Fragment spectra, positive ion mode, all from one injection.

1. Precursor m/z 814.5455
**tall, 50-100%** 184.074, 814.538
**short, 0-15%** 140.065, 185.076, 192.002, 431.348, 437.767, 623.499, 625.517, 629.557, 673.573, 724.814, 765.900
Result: Level 4: C47H77NO8P+. Retention time: 5.6 min.
Peak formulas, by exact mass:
- 184.074: C5H15NO4P+
- 814.538: C47H77NO8P+ (precursor)

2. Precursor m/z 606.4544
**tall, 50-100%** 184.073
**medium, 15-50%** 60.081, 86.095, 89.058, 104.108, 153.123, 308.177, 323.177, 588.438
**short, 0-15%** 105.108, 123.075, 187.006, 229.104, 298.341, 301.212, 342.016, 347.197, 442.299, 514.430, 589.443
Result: Lipid: LPC 24:1 (C32H64NO7P, [M+H]+). Retention time: 5.4 min.
Peak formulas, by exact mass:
- 60.081: C3H10N+
- 104.108: C5H14NO+
- 184.073: C5H15NO4P+
- 347.197: C17H32O5P+
- 588.438: C32H63NO6P+ (H2O lost)

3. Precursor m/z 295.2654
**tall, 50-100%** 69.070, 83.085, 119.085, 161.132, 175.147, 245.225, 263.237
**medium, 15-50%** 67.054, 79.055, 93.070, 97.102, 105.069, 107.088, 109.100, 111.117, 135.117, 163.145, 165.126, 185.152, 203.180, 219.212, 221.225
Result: The ion is C19H35O2+. Confidence 1.00. Retention time: 5.0 min.
Peak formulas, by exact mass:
- 67.054: C5H7+
- 69.070: C5H9+
- 79.055: C6H7+
- 83.085: C6H11+
- 93.070: C7H9+
- 97.102: C7H13+ (C12H22O2 lost)
- 105.069: C8H9+ (C11H26O2 lost)
- 109.100: C8H13+ (C11H22O2 lost)
- 111.117: C8H15+ (C11H20O2 lost)
- 119.085: C9H11+ (C10H24O2 lost)
- 135.117: C10H15+ (C9H20O2 lost)
- 161.132: C12H17+ (C7H18O2 lost)
- 165.126: C11H17O+ (C8H18O lost)
- 185.152: C11H21O2+ (C8H14 lost)
- 219.212: C16H27+ (C3H8O2 lost)
- 221.225: C16H29+ (C3H6O2 lost)
- 245.225: C18H29+ (CH6O2 lost)
- 263.237: C18H31O+ (CH4O lost)

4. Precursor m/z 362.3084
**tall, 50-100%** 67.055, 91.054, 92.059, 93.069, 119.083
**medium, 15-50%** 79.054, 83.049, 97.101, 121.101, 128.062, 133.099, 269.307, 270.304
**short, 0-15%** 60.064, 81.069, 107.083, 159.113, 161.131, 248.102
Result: The ion is C23H40NO2+. Confidence 0.97. Retention time: 5.0 min.
Peak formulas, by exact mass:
- 67.055: C5H7+
- 79.054: C6H7+
- 81.069: C6H9+
- 83.049: C5H7O+
- 91.054: C7H7+
- 97.101: C7H13+
- 121.101: C9H13+
- 128.062: C10H8+•
- 161.131: C12H17+

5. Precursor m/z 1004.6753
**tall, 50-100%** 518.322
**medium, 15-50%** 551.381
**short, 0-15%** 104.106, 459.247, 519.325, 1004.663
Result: Unassigned. Retention time: 3.7 min.

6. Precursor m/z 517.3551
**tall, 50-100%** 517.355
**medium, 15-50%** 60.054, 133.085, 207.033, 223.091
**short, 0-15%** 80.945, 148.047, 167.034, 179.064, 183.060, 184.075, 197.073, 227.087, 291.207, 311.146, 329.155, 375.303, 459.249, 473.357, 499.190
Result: Not annotated. Retention time: 4.7 min.

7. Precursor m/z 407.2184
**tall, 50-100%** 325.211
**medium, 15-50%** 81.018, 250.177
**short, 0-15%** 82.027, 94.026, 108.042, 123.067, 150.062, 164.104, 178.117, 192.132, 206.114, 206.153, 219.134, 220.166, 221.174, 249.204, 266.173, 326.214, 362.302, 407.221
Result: Unknown. Retention time: 4.4 min.

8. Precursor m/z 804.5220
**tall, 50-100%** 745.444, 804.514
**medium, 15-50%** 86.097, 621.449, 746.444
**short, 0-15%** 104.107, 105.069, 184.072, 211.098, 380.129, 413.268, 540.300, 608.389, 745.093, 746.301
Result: Ion formula probably C43H76NNaO9P+. Retention time: 4.8 min.
Peak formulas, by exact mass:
- 86.097: C5H12N+
- 104.107: C5H14NO+
- 105.069: C8H9+
- 745.444: C40H67NaO9P+ (C3H9N lost)
- 746.444: C40H68NaO9P+•
- 804.514: C43H76NNaO9P+ (precursor)

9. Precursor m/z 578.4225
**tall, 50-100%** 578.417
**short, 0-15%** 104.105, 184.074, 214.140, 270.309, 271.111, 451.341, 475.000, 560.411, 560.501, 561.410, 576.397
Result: Lipid: LPC 22:1 (C30H60NO7P, [M+H]+). The chain is known only by its carbons and double bonds. Retention time: 4.8 min.
Peak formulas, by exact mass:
- 184.074: C5H15NO4P+
- 578.417: C30H61NO7P+ (precursor)

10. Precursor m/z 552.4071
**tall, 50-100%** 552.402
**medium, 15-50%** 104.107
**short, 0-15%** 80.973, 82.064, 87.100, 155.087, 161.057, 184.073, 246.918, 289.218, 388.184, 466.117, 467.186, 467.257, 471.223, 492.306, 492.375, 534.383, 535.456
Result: Lipid: LPC 20:0 (C28H58NO7P, [M+H]+). The spectrum gives chain length, not branching or attachment site. Retention time: 4.8 min.
Peak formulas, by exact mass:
- 80.973: H2O3P+
- 82.064: C5H8N+
- 104.107: C5H14NO+
- 184.073: C5H15NO4P+
- 552.402: C28H59NO7P+ (precursor)

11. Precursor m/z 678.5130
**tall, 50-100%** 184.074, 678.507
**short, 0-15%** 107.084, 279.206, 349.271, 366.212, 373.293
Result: Lipid: PC 28:0 (C36H72NO8P, [M+H]+). Sum composition; the individual chains are not resolved. Retention time: 5.8 min.
Peak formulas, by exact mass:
- 184.074: C5H15NO4P+
- 279.206: C14H32O3P+
- 678.507: C36H73NO8P+ (precursor)

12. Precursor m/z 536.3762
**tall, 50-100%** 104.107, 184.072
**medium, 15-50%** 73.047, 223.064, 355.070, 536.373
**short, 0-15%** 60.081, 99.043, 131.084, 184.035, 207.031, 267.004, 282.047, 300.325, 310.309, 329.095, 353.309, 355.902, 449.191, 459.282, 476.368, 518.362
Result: Lipid: LPC 19:1 (C27H54NO7P, [M+H]+). Retention time: 4.0 min.
Peak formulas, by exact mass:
- 60.081: C3H10N+
- 104.107: C5H14NO+
- 184.072: C5H15NO4P+
- 300.325: C19H42NO+
- 310.309: C20H40NO+
- 518.362: C27H53NO6P+ (H2O lost)
- 536.373: C27H55NO7P+ (precursor)

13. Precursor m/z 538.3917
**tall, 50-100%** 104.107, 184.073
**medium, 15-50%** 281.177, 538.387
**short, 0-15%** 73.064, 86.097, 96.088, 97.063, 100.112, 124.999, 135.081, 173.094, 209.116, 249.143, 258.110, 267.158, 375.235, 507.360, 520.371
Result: [M+H]+ of LPC 19:0, C27H56NO7P (rule-based lipid annotation). Branching and the place of the chain on the backbone are not determined. Retention time: 4.5 min.
Peak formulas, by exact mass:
- 73.064: C4H9O+
- 86.097: C5H12N+
- 100.112: C6H14N+
- 104.107: C5H14NO+
- 124.999: C2H6O4P+
- 135.081: C9H11O+
- 184.073: C5H15NO4P+
- 209.116: C12H17O3+
- 258.110: C8H21NO6P+
- 267.158: C15H23O4+
- 538.387: C27H57NO7P+ (precursor)

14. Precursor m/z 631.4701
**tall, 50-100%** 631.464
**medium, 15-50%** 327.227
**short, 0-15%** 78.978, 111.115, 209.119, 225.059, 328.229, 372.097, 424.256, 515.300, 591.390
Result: Unknown. Retention time: 4.8 min.

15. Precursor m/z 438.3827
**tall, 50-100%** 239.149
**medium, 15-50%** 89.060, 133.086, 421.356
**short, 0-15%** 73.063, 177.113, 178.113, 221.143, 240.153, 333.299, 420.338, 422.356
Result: Likely formula C23H48O6 ([M+NH4]+, ion C23H52NO6+). Class: Organooxygen compounds. Confidence 0.95. Retention time: 3.7 min.
Ranked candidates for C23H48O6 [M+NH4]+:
- 2-[2-[2-[2-(2-tridecoxyethoxy)ethoxy]ethoxy]ethoxy]ethanol, CCCCCCCCCCCCCOCCOCCOCCOCCOCCO (0.30)
- none of these (0.70)
Peak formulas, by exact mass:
- 239.149: C10H23O6+ (C13H29N lost)
- 333.299: C19H41O4+ (C4H11NO2 lost)

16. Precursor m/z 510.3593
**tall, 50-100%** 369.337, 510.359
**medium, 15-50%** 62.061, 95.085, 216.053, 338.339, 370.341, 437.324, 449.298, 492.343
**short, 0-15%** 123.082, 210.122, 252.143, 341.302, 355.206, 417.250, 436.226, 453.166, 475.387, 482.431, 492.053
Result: Lipid: LPE 20:0 (C25H52NO7P, [M+H]+). Branching and the place of the chain on the backbone are not determined. Retention time: 4.9 min.
Peak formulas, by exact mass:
- 62.061: C2H8NO+
- 95.085: C7H11+
- 341.302: C21H41O3+ (C4H12NO4P lost)
- 369.337: C23H45O3+ (C2H8NO4P lost)
- 492.343: C25H51NO6P+ (H2O lost)
- 510.359: C25H53NO7P+ (precursor)

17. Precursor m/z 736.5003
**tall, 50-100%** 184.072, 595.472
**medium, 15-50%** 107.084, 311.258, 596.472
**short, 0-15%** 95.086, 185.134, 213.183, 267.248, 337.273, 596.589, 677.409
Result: The ion is C41H71NO8P+. Class: Glycerophospholipids. Confidence 1.00. Retention time: 5.8 min.
Peak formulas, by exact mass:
- 95.086: C7H11+
- 184.072: C5H15NO4P+
- 311.258: C19H35O3+
- 337.273: C21H37O3+
- 595.472: C39H63O4+ (C2H8NO4P lost)

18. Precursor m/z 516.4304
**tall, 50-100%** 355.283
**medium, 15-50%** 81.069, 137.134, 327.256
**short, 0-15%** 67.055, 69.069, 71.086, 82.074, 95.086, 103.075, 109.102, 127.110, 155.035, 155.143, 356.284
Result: Likely formula C29H54O6 ([M+NH4]+, ion C29H58NO6+). Class: Glycerolipids. Confidence 0.94. Retention time: 5.8 min.
Peak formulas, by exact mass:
- 71.086: C5H11+
- 81.069: C6H9+
- 95.086: C7H11+
- 103.075: C5H11O2+
- 109.102: C8H13+
- 155.143: C10H19O+
- 355.283: C21H39O4+ (C8H19NO2 lost)

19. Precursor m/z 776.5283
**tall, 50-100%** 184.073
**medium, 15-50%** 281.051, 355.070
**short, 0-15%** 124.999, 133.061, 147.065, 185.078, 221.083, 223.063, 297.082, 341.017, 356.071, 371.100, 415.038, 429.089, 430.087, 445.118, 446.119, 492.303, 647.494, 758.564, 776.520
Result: Level 3: PC 36:7 | C44H74NO8P | [M+H]+. Retention time: 5.5 min.
Peak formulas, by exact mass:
- 147.065: C6H11O4+
- 184.073: C5H15NO4P+
- 776.520: C44H75NO8P+ (precursor)

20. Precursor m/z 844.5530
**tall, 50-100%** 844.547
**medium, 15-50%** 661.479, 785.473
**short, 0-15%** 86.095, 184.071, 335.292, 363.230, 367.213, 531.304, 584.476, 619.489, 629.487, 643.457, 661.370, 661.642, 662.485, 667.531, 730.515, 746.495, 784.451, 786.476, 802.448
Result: [M+Na]+ of PC 38:6;O, C46H80NO9P. Confidence 0.91. Retention time: 5.3 min.
Peak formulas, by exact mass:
- 86.095: C5H12N+
- 367.213: C20H31O6+
- 531.304: C25H49NaO8P+
- 584.476: C32H68NNaO4P+
- 785.473: C43H71NaO9P+ (C3H9N lost)
- 844.547: C46H80NNaO9P+ (precursor)

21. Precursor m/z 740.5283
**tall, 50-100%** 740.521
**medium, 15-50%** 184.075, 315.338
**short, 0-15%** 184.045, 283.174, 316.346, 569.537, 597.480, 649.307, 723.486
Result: Ion formula probably C41H75NO8P+. Class: Glycerophospholipids. Confidence 0.85. Retention time: 5.7 min.
Peak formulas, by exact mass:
- 184.075: C12H10NO+
- 740.521: C41H75NO8P+ (precursor)

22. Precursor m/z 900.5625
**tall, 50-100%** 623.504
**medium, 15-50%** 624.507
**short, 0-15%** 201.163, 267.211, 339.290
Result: phosphatidylinositol; PI 38:6; C47H79O13P; [M+NH4]+. Sum composition; the individual chains are not resolved. Retention time: 5.4 min.
Peak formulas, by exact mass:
- 339.290: C21H39O3+

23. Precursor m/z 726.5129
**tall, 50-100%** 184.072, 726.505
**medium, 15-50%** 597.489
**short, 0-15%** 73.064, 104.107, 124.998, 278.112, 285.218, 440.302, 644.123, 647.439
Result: [M+H]+ of PC 32:4, C40H72NO8P (rule-based lipid annotation). Sum composition; the individual chains are not resolved. Retention time: 5.6 min.
Peak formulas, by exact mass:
- 73.064: C4H9O+
- 104.107: C5H14NO+
- 184.072: C5H15NO4P+
- 597.489: C39H65O4+ (CH8NO4P lost)
- 726.505: C40H73NO8P+ (precursor)

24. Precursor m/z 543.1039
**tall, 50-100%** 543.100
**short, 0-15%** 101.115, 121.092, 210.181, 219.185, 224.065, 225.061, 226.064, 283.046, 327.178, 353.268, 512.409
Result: No confident match or formula. Retention time: 4.9 min.

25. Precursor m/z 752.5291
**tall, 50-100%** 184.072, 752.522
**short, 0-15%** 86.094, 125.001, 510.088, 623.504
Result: [M+H]+ of PC 34:5, C42H74NO8P (rule-based lipid annotation). Only the total of carbons and double bonds is known. Retention time: 5.6 min.
Peak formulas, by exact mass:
- 184.072: C5H15NO4P+
- 752.522: C42H75NO8P+ (precursor)

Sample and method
Mass spectrometer: 6560 Q-TOF LC/MS
Study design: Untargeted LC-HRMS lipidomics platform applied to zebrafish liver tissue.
This injection: run type: pooled QC
Title: Lipidomics of zebrafish liver tissues
Tags: lipidomics
